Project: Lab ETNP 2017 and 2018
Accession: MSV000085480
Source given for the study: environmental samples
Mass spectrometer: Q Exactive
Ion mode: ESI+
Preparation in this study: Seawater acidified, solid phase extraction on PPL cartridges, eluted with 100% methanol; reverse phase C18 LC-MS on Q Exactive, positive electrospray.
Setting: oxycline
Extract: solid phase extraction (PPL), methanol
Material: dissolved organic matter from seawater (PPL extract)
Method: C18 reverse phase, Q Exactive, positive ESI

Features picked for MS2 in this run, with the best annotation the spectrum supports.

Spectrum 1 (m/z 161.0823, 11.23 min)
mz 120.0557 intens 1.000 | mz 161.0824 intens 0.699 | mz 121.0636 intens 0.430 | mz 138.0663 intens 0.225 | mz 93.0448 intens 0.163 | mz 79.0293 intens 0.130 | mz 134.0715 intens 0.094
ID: Ion formula C8H9N4+; adduct and structure open. (p = 1.00).
Fragment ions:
- 79.0293 = C4H3N2+ (loss of C4H6N2)
- 93.0448 = C5H5N2+ (loss of C3H4N2)
- 120.0557 = C6H6N3+ (loss of C2H3N)
- 121.0636 = C6H7N3+•
- 134.0715 = C7H8N3+ (loss of HCN)
- 161.0824 = C8H9N4+ precursor

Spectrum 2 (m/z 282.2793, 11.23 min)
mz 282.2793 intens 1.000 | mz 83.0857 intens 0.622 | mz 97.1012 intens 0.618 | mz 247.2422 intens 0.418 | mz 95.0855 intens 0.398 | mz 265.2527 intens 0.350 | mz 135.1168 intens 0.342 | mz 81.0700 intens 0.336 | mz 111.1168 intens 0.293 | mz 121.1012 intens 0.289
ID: Ion formula C18H36NO+; adduct and structure open. Possibly formed in the source. (p = 1.00).
Fragment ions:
- 81.0700 = C6H9+
- 83.0857 = C6H11+ (loss of C12H25NO)
- 95.0855 = C7H11+ (loss of C11H25NO)
- 97.1012 = C7H13+ (loss of C11H23NO)
- 111.1168 = C8H15+ (loss of C10H21NO)
- 121.1012 = C9H13+ (loss of C9H23NO)
- 135.1168 = C10H15+ (loss of C8H21NO)
- 247.2422 = C18H31+ (loss of H2O + NH3)
- 265.2527 = C18H33O+ (loss of NH3)
- 282.2793 = C18H36NO+ precursor

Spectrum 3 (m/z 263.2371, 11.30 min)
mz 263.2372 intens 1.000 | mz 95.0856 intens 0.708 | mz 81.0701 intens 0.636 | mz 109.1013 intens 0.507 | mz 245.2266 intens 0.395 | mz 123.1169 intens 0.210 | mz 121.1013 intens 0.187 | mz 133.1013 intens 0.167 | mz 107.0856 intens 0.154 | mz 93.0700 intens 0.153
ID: Ion formula C18H31O+; adduct and structure open. (p = 1.00).
Fragment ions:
- 81.0701 = C6H9+ (loss of C12H22O)
- 93.0700 = C7H9+ (loss of C11H22O)
- 95.0856 = C7H11+ (loss of C11H20O)
- 107.0856 = C8H11+ (loss of C10H20O)
- 109.1013 = C8H13+ (loss of C10H18O)
- 121.1013 = C9H13+ (loss of C9H18O)
- 123.1169 = C9H15+ (loss of C9H16O)
- 133.1013 = C10H13+ (loss of C8H18O)
- 245.2266 = C18H29+ (loss of H2O)
- 263.2372 = C18H31O+ precursor

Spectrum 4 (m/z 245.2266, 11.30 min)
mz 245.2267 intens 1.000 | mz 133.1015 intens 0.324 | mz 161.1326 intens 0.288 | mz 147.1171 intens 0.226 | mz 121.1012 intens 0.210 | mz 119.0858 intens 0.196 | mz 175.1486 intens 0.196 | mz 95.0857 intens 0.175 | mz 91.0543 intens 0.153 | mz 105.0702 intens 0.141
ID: Ion formula C18H29+; adduct and structure open. (p = 1.00) Possibly an in-source product of 3.
Fragment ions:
- 91.0543 = C7H7+ (loss of C11H22)
- 95.0857 = C7H11+ (loss of C11H18)
- 105.0702 = C8H9+ (loss of C10H20)
- 119.0858 = C9H11+ (loss of C9H18)
- 121.1012 = C9H13+ (loss of C9H16)
- 133.1015 = C10H13+ (loss of C8H16)
- 147.1171 = C11H15+ (loss of C7H14)
- 161.1326 = C12H17+ (loss of C6H12)
- 175.1486 = C13H19+ (loss of C5H10)
- 245.2267 = C18H29+ precursor

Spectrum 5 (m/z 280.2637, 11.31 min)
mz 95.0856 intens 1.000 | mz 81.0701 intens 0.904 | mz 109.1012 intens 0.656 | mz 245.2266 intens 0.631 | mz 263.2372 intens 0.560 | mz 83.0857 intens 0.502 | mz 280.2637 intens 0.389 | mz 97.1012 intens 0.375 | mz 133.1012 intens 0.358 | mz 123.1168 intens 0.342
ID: Ion formula C18H34NO+; adduct and structure open. (p = 0.99).
Fragment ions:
- 81.0701 = C6H9+ (loss of C12H25NO)
- 83.0857 = C6H11+ (loss of C12H23NO)
- 95.0856 = C7H11+ (loss of C11H23NO)
- 97.1012 = C7H13+ (loss of C11H21NO)
- 109.1012 = C8H13+ (loss of C10H21NO)
- 123.1168 = C9H15+ (loss of C9H19NO)
- 133.1012 = C10H13+ (loss of C8H21NO)
- 245.2266 = C18H29+ (loss of H2O + NH3)
- 263.2372 = C18H31O+ (loss of NH3)
- 280.2637 = C18H34NO+ precursor

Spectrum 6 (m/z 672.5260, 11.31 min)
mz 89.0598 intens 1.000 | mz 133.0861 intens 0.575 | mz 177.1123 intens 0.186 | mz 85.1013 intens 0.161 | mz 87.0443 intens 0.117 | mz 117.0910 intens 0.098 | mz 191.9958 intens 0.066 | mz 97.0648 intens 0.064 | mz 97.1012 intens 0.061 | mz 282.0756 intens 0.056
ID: Likely formula C34H70O11 ([M+NH4]+, ion C34H74NO11+). Class: Organooxygen compounds. (p = 0.93).
Ranked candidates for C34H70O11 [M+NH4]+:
- 0.50 CCCCCCCCCCCCCCOCCOCCOCCOCCOCCOCCOCCOCCOCCOCCO
- 0.50 something else
Fragment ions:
- 85.1013 = C6H13+
- 87.0443 = C4H7O2+
- 89.0598 = C4H9O2+
- 97.0648 = C6H9O+
- 97.1012 = C7H13+
- 117.0910 = C6H13O2+
- 133.0861 = C6H13O3+
- 177.1123 = C8H17O4+

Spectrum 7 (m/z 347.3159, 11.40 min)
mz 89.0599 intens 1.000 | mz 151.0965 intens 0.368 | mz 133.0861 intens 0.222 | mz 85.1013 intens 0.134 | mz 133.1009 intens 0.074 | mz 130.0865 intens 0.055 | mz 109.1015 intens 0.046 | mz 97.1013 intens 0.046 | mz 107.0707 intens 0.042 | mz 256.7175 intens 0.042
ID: Ion formula C20H43O4+; adduct and structure open. (p = 1.00).
Fragment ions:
- 85.1013 = C6H13+
- 97.1013 = C7H13+
- 107.0707 = C4H11O3+
- 109.1015 = C8H13+
- 133.1009 = C10H13+
- 151.0965 = C6H15O4+ (loss of C14H28)

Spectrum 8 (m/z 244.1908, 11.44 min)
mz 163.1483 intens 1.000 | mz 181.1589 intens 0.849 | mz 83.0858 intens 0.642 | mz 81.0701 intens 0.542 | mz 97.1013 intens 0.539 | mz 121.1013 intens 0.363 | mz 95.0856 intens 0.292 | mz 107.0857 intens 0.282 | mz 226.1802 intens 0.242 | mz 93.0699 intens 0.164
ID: Ion formula C13H26NO3+; adduct and structure open. (p = 1.00).
Fragment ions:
- 81.0701 = C6H9+ (loss of C7H17NO3)
- 83.0858 = C6H11+ (loss of C7H15NO3)
- 93.0699 = C7H9+ (loss of C6H17NO3)
- 95.0856 = C7H11+ (loss of C6H15NO3)
- 97.1013 = C7H13+ (loss of C6H13NO3)
- 107.0857 = C8H11+ (loss of C5H15NO3)
- 121.1013 = C9H13+ (loss of C4H13NO3)
- 163.1483 = C12H19+ (loss of CH7NO3)
- 181.1589 = C12H21O+ (loss of CH5NO2)
- 226.1802 = C13H24NO2+ (loss of H2O)

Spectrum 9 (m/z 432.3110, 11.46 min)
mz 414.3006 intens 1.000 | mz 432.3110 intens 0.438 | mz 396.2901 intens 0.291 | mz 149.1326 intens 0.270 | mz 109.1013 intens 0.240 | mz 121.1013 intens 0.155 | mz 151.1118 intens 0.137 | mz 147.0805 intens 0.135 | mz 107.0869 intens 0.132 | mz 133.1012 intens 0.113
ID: Ion formula C26H42NO4+; adduct and structure open. (p = 1.00).
Fragment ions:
- 109.1013 = C8H13+
- 121.1013 = C9H13+
- 133.1012 = C10H13+
- 147.0805 = C10H11O+
- 149.1326 = C11H17+
- 151.1118 = C10H15O+
- 396.2901 = C26H38NO2+ (loss of 2 H2O)
- 414.3006 = C26H40NO3+ (loss of H2O)
- 432.3110 = C26H42NO4+ precursor

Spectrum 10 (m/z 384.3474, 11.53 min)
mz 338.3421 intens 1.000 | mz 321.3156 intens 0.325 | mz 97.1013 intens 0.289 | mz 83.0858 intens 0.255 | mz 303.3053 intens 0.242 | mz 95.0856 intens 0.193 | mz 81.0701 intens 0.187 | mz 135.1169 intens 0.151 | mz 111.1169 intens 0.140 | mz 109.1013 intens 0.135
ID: Likely formula C23H45NO3 ([M+H]+, ion C23H46NO3+). (p = 0.98).
Ranked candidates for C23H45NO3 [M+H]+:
- 0.14 23-amino-23-oxotricosanoic acid, NC(=O)CCCCCCCCCCCCCCCCCCCCCC(=O)O
- 0.86 something else
Fragment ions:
- 81.0701 = C6H9+
- 83.0858 = C6H11+
- 95.0856 = C7H11+
- 97.1013 = C7H13+
- 109.1013 = C8H13+
- 111.1169 = C8H15+
- 135.1169 = C10H15+
- 303.3053 = C22H39+ (loss of CH7NO3)
- 321.3156 = C22H41O+ (loss of CH5NO2)
- 338.3421 = C22H44NO+ (loss of CH2O2)

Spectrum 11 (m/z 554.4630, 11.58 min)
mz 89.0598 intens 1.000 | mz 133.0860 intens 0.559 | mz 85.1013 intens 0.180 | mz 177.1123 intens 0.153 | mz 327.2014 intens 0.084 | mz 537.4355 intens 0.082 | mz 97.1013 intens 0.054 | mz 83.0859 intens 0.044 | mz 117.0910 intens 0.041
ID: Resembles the [M+NH4]+ spectrum of Polidocanol (CCCCCCCCCCCCOCCOCCOCCOCCOCCOCCOCCOCCOCCO, m/z 600.4681); the precursor differs by -CH2O2. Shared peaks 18, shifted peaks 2. Likely C29H60O8, observed as [M+NH4]+. The formula is firmer than the structure.
Fragment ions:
- 83.0859 = C6H11+
- 85.1013 = C6H13+
- 97.1013 = C7H13+
- 117.0910 = C6H13O2+
- 327.2014 = C14H31O8+
- 537.4355 = C29H61O8+ (loss of NH3)

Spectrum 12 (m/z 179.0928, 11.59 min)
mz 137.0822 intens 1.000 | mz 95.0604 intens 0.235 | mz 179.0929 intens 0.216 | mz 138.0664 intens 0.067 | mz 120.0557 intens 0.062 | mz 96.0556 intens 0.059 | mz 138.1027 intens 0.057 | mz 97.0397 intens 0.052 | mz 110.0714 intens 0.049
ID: Ion formula C8H11N4O+; adduct and structure open. (p = 0.96).
Fragment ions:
- 95.0604 = C5H7N2+ (loss of C3H4N2O)
- 96.0556 = C4H6N3+ (loss of C4H5NO)
- 97.0397 = C4H5N2O+ (loss of C4H6N2)
- 110.0714 = C5H8N3+ (loss of C3H3NO)
- 120.0557 = C6H6N3+ (loss of C2H5NO)
- 137.0822 = C6H9N4+ (loss of C2H2O)
- 138.0664 = C6H8N3O+ (loss of C2H3N)
- 179.0929 = C8H11N4O+ precursor

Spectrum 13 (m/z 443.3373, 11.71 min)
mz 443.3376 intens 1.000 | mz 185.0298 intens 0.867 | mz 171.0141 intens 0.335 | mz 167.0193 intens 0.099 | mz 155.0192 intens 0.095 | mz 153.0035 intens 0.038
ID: Not annotated.

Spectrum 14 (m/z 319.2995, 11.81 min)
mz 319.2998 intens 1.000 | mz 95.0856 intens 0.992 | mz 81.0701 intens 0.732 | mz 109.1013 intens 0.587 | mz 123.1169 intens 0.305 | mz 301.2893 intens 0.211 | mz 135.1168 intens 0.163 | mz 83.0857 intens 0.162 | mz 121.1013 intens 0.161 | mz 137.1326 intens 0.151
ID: Ion formula C22H39O+; adduct and structure open. (p = 1.00).
Fragment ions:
- 81.0701 = C6H9+
- 83.0857 = C6H11+
- 95.0856 = C7H11+
- 109.1013 = C8H13+
- 121.1013 = C9H13+ (loss of C13H26O)
- 123.1169 = C9H15+ (loss of C13H24O)
- 135.1168 = C10H15+ (loss of C12H24O)
- 137.1326 = C10H17+ (loss of C12H22O)
- 301.2893 = C22H37+ (loss of H2O)
- 319.2998 = C22H39O+ precursor

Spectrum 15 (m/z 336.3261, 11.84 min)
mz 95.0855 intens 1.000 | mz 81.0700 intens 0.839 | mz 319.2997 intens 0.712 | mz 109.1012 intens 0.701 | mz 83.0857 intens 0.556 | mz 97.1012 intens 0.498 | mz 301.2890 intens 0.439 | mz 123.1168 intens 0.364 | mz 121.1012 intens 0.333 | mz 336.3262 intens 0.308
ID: Likely formula C22H41NO ([M+H]+, ion C22H42NO+). (p = 0.95).
Fragment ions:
- 81.0700 = C6H9+
- 83.0857 = C6H11+
- 95.0855 = C7H11+
- 97.1012 = C7H13+
- 109.1012 = C8H13+
- 121.1012 = C9H13+
- 123.1168 = C9H15+
- 301.2890 = C22H37+ (loss of H2O + NH3)
- 319.2997 = C22H39O+ (loss of NH3)
- 336.3262 = C22H42NO+ precursor

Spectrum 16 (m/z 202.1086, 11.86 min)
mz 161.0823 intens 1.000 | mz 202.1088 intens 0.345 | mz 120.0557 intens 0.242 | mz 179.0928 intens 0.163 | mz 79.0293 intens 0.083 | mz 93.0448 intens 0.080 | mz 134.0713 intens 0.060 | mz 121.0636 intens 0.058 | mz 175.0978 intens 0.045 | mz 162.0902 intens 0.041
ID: Ion formula C10H12N5+; adduct and structure open. (p = 0.99).
Fragment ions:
- 79.0293 = C4H3N2+ (loss of C6H9N3)
- 93.0448 = C5H5N2+ (loss of C5H7N3)
- 120.0557 = C6H6N3+ (loss of C4H6N2)
- 134.0713 = C7H8N3+ (loss of C3H4N2)
- 161.0823 = C8H9N4+ (loss of C2H3N)
- 175.0978 = C9H11N4+ (loss of HCN)
- 202.1088 = C10H12N5+ precursor

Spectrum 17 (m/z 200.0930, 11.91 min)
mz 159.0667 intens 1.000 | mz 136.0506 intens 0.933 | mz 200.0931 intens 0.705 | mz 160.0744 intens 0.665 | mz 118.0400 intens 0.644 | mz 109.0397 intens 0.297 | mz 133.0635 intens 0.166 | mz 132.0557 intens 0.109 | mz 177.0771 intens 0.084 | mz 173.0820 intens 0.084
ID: Ion formula C10H10N5+; adduct and structure open. (p = 0.93).
Fragment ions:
- 118.0400 = C6H4N3+ (loss of C4H6N2)
- 132.0557 = C7H6N3+ (loss of C3H4N2)
- 133.0635 = C7H7N3+•
- 159.0667 = C8H7N4+ (loss of C2H3N)
- 160.0744 = C8H8N4+•
- 173.0820 = C9H9N4+ (loss of HCN)
- 200.0931 = C10H10N5+ precursor

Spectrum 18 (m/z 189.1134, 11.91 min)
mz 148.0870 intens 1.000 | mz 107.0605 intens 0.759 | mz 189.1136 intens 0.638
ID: Ion formula C10H13N4+; adduct and structure open. (p = 0.99).
Fragment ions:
- 107.0605 = C6H7N2+ (loss of C4H6N2)
- 148.0870 = C8H10N3+ (loss of C2H3N)
- 189.1136 = C10H13N4+ precursor

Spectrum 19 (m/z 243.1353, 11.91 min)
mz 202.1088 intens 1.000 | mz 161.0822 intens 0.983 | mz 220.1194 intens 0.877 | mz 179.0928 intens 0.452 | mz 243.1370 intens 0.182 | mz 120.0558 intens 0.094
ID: Ion formula C12H15N6+; adduct and structure open. This ion alone may not settle the call. (p = 0.98).
Fragment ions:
- 120.0558 = C6H6N3+ (loss of C6H9N3)
- 161.0822 = C8H9N4+ (loss of C4H6N2)
- 202.1088 = C10H12N5+ (loss of C2H3N)
- 243.1370 = C12H15N6+ precursor

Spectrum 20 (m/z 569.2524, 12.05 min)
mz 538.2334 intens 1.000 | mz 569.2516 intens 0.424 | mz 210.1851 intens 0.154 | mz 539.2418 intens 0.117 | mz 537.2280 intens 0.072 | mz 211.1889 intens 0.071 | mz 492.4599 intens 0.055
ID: Unknown.

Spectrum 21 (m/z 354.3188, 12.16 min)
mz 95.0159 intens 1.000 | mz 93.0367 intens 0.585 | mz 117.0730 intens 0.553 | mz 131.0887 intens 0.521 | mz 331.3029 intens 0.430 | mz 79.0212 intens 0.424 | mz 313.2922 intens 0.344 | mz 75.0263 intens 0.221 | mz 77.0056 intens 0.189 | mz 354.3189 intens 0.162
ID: Unknown.

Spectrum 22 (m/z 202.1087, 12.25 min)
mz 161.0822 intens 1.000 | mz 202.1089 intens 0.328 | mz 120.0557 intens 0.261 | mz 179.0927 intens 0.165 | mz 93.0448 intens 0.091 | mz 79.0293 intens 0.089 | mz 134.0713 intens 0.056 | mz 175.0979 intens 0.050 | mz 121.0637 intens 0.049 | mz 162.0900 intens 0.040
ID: Ion formula C10H12N5+; adduct and structure open. (p = 0.99).
Fragment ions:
- 79.0293 = C4H3N2+ (loss of C6H9N3)
- 93.0448 = C5H5N2+ (loss of C5H7N3)
- 120.0557 = C6H6N3+ (loss of C4H6N2)
- 134.0713 = C7H8N3+ (loss of C3H4N2)
- 161.0822 = C8H9N4+ (loss of C2H3N)
- 175.0979 = C9H11N4+ (loss of HCN)
- 202.1089 = C10H12N5+ precursor

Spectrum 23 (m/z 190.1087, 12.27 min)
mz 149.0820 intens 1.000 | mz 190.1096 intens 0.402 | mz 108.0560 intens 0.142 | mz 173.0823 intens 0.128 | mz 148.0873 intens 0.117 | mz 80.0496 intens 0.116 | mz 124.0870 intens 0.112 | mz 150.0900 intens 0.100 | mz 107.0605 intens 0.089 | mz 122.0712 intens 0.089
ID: Ion formula C9H12N5+; adduct and structure open. (p = 0.99).
Fragment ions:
- 80.0496 = C5H6N+ (loss of C4H6N4)
- 107.0605 = C6H7N2+ (loss of C3H5N3)
- 108.0560 = C5H6N3+ (loss of C4H6N2)
- 122.0712 = C6H8N3+ (loss of C3H4N2)
- 124.0870 = C6H10N3+ (loss of C3H2N2)
- 148.0873 = C8H10N3+ (loss of CH2N2)
- 149.0820 = C7H9N4+ (loss of C2H3N)
- 173.0823 = C9H9N4+ (loss of NH3)
- 190.1096 = C9H12N5+ precursor

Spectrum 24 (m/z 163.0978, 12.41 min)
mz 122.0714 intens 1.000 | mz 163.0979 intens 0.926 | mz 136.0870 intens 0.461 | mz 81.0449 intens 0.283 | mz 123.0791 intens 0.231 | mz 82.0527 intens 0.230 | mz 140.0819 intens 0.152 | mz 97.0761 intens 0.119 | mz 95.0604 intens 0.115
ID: Ion formula C8H11N4+; adduct and structure open. (p = 1.00).
Fragment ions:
- 81.0449 = C4H5N2+ (loss of C4H6N2)
- 95.0604 = C5H7N2+ (loss of C3H4N2)
- 97.0761 = C5H9N2+ (loss of C3H2N2)
- 122.0714 = C6H8N3+ (loss of C2H3N)
- 123.0791 = C6H9N3+•
- 136.0870 = C7H10N3+ (loss of HCN)
- 163.0979 = C8H11N4+ precursor

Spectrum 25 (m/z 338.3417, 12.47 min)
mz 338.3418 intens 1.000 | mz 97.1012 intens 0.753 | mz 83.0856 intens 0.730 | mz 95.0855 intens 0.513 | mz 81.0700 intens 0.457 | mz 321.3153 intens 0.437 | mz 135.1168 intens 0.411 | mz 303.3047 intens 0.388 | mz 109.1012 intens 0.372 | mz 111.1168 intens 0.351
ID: Ion formula C22H44NO+; adduct and structure open. Class: Fatty Acyls. Possibly formed in the source. (p = 1.00).
Fragment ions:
- 81.0700 = C6H9+
- 83.0856 = C6H11+
- 95.0855 = C7H11+
- 97.1012 = C7H13+
- 109.1012 = C8H13+
- 111.1168 = C8H15+
- 135.1168 = C10H15+
- 303.3047 = C22H39+ (loss of H2O + NH3)
- 321.3153 = C22H41O+ (loss of NH3)
- 338.3418 = C22H44NO+ precursor

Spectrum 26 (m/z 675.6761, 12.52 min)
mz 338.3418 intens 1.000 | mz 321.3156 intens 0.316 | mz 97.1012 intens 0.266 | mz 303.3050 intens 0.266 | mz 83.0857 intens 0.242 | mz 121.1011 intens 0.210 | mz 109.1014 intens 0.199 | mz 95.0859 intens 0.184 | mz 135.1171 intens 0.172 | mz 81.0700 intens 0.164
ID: Ion formula C44H87N2O2+; adduct and structure open. Class: Fatty Acyls. (p = 0.99).
Fragment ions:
- 81.0700 = C6H9+
- 83.0857 = C6H11+
- 95.0859 = C7H11+
- 97.1012 = C7H13+
- 109.1014 = C8H13+
- 121.1011 = C9H13+
- 135.1171 = C10H15+
- 303.3050 = C22H39+
- 321.3156 = C22H41O+
- 338.3418 = C22H44NO+

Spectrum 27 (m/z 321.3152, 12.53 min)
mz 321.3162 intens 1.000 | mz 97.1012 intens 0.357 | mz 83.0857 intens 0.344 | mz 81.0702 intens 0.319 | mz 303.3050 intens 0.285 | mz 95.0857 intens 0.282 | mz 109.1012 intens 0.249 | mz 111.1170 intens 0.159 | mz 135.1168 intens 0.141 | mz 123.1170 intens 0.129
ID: Ion formula C22H41O+; adduct and structure open. Class: Fatty Acyls. Possibly formed in the source. (p = 1.00).
Fragment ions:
- 81.0702 = C6H9+
- 83.0857 = C6H11+
- 95.0857 = C7H11+
- 97.1012 = C7H13+
- 109.1012 = C8H13+
- 111.1170 = C8H15+
- 123.1170 = C9H15+ (loss of C13H26O)
- 135.1168 = C10H15+ (loss of C12H26O)
- 303.3050 = C22H39+ (loss of H2O)
- 321.3162 = C22H41O+ precursor

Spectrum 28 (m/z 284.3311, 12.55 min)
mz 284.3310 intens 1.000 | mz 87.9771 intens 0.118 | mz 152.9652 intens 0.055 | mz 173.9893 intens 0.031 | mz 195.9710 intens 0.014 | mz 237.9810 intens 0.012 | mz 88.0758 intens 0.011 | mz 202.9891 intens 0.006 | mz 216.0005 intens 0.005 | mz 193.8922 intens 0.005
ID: Not annotated.

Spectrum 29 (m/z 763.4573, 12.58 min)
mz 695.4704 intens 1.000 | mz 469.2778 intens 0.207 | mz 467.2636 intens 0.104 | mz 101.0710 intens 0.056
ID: Not annotated.

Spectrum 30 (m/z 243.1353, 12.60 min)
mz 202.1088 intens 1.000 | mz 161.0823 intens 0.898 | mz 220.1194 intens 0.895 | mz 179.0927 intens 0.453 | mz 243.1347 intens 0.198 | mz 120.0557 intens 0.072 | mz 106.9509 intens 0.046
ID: Ion formula C12H15N6+; adduct and structure open. This ion alone may not settle the call. (p = 0.98).
Fragment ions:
- 120.0557 = C6H6N3+ (loss of C6H9N3)
- 161.0823 = C8H9N4+ (loss of C4H6N2)
- 202.1088 = C10H12N5+ (loss of C2H3N)
- 243.1347 = C12H15N6+ precursor
